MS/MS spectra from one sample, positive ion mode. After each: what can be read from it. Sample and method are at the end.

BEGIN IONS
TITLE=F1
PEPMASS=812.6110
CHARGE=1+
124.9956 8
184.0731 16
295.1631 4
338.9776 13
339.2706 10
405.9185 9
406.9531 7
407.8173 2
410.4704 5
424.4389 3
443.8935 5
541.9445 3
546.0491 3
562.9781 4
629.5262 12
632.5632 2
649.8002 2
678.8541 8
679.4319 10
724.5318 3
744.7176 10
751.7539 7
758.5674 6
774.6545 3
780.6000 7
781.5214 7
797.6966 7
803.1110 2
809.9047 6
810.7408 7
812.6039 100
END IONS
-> [M+H]+ of PC 38:3, C46H86NO8P (rule-based lipid annotation). Retention time: 29.1 min.
Assigned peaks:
- 184.0731: C5H15NO4P+
- 339.2706: C24H35O+
- 410.4704: C28H60N+
- 724.5318: C41H75NO7P+ (loss of C5H12O)
- 758.5674: C42H81NO8P+ (loss of C4H6)
- 812.6039: precursor

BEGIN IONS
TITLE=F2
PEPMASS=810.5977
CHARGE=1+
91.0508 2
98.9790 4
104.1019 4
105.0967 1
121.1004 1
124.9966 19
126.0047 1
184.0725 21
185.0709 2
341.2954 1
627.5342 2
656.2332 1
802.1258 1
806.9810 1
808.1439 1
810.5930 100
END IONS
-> phosphatidylcholine; PC 38:4; C46H84NO8P; [M+H]+. Retention time: 22.1 min.
Assigned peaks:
- 121.1004: C9H13+
- 184.0725: C5H15NO4P+
- 627.5342: C41H71O4+
- 810.5930: precursor

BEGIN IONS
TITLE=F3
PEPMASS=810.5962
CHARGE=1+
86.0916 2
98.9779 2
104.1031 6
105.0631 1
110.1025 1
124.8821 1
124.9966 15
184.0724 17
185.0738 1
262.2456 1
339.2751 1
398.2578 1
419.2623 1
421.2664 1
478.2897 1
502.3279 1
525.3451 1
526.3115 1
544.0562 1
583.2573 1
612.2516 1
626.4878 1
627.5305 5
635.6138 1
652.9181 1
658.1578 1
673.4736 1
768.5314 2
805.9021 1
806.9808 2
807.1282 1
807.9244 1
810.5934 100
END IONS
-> phosphatidylcholine; PC 38:4; C46H84NO8P; [M+H]+. Retention time: 22.7 min.
Assigned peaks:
- 184.0724: C5H15NO4P+
- 478.2897: C23H45NO7P+
- 502.3279: C26H49NO6P+
- 626.4878: C36H69NO5P+
- 635.6138: C45H79O+
- 673.4736: C37H70O8P+
- 810.5934: precursor

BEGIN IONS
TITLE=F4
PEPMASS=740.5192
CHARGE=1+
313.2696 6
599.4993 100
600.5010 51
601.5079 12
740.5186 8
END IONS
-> [M+H]+ of PE 36:4, C41H74NO8P (rule-based lipid annotation). Retention time: 22.6 min.
Assigned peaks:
- 313.2696: C19H37O3+
- 599.4993: C39H67O4+
- 740.5186: precursor

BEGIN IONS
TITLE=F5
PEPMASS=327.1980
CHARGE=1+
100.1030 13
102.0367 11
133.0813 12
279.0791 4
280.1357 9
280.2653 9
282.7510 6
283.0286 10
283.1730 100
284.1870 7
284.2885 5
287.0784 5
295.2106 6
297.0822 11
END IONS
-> heptaethylene glycol, OCCOCCOCCOCCOCCOCCOCCO; C14H30O8, [M+H]+. No standard was run. Estimated probability 0.97. Retention time: 25.3 min.
Assigned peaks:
- 283.1730: C12H27O7+ (loss of C2H4O)
Ranked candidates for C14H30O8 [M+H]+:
- heptaethylene glycol, OCCOCCOCCOCCOCCOCCOCCO 0.97
- other 0.03

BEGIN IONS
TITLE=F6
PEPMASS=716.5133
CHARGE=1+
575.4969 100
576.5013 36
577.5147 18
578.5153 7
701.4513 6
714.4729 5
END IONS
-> Ion formula C39H75NO8P+; adduct and structure open. Class: Glycerophospholipids. Estimated probability 1.00. Retention time: 23.6 min.

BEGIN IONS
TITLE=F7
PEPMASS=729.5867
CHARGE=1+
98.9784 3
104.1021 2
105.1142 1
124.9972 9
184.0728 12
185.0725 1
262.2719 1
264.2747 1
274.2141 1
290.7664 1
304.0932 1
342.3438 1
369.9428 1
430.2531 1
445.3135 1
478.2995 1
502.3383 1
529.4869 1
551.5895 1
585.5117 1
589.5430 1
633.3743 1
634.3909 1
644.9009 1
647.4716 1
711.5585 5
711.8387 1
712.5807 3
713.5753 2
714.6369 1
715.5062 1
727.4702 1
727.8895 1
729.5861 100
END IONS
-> Fragments are those of a sphingomyelin. Mass fits SM 36:2;O2, C41H81N2O6P, as [M+H]+. Retention time: 23.9 min.
Assigned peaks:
- 124.9972: C4HN2O3+
- 184.0728: C5H15NO4P+
- 274.2141: C18H28NO+
- 445.3135: C23H46N2O4P+
- 551.5895: C36H75N2O+
- 729.5861: precursor

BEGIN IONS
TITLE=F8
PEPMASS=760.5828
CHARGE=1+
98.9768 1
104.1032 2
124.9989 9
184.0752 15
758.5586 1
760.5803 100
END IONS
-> Lipid: PC 34:1 (C42H82NO8P, [M+H]+). Retention time: 23.1 min.
Assigned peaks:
- 124.9989: C2H6O4P+
- 184.0752: C12H10NO+
- 760.5803: precursor

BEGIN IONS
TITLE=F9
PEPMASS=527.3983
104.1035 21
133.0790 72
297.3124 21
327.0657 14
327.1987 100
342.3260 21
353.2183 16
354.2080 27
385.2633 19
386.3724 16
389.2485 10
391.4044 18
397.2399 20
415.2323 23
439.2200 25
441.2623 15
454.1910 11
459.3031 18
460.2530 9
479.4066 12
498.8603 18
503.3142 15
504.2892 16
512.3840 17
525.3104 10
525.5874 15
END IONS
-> Not annotated. Retention time: 22.8 min.

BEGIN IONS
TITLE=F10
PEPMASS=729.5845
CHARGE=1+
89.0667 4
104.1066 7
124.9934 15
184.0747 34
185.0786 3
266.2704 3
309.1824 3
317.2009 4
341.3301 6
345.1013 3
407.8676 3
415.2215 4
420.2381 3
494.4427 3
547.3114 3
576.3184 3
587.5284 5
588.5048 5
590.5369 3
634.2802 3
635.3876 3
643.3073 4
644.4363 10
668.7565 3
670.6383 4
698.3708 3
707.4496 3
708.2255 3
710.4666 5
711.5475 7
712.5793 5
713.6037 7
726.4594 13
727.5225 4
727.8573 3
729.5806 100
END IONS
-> Fragments are those of a sphingomyelin. Mass fits SM 36:2;O2, C41H81N2O6P, as [M+H]+. Retention time: 23.4 min.
Assigned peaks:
- 104.1066: C5H14NO+
- 184.0747: C12H10NO+
- 729.5806: precursor

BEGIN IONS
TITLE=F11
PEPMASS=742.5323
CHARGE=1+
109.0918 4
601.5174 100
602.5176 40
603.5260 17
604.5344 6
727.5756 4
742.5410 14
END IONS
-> phosphatidylethanolamine; PE 36:3; C41H76NO8P; [M+H]+. Only the total of carbons and double bonds is known. Retention time: 24.2 min.
Assigned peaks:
- 601.5174: C39H69O4+
- 742.5410: precursor

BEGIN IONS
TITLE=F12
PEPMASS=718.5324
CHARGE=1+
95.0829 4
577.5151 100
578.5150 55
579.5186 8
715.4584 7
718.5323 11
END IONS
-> Lipid: PE 34:1 (C39H76NO8P, [M+H]+). Retention time: 22.9 min.
Assigned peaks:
- 577.5151: C37H69O4+
- 578.5150: C36H68NO4+
- 718.5323: precursor

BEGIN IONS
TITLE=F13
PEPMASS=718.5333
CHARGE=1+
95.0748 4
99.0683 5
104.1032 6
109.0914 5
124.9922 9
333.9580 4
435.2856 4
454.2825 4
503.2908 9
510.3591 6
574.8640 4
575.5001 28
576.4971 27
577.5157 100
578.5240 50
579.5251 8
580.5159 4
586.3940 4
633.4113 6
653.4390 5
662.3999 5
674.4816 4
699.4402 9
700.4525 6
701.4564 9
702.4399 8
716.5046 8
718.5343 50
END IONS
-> Level 3: PE 34:1 | C39H76NO8P | [M+H]+. Retention time: 23.5 min.
Assigned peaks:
- 435.2856: C22H44O6P+
- 575.5001: C37H67O4+
- 576.4971: C36H66NO4+
- 577.5157: C37H69O4+
- 578.5240: C33H73NO4P+
- 718.5343: precursor

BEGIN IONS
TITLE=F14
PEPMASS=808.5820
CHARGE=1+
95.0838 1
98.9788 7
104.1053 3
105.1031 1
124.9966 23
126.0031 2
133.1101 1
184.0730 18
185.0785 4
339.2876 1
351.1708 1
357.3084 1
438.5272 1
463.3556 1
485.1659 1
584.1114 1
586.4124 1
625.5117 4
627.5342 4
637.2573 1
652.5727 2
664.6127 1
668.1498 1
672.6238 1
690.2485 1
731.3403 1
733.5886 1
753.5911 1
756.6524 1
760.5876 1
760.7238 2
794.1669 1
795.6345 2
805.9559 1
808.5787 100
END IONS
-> Lipid: PC 38:5 (C46H82NO8P, [M+H]+). Retention time: 23.2 min.
Assigned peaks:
- 95.0838: C7H11+
- 104.1053: C5H14NO+
- 184.0730: C5H15NO4P+
- 339.2876: C21H39O3+
- 463.3556: C25H52O5P+
- 627.5342: C41H71O4+
- 652.5727: C40H79NO3P+
- 808.5787: precursor

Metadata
Species: Homo sapiens
Mass spectrometer: micrOTOF-Q II
Run details: clinical group: COVID-19 (SARS-CoV-2), hospitalized; method: reverse phase C18, ESI positive, micrOTOF-Q II; extract: acetonitrile-methanol (1:1); material: blood
Study: Randomized clinical trial for the treatment of moderate to severe cases of the disease caused by the new coronavirus-2019 with chloroquine and placebo versus chloroquine and colchicine
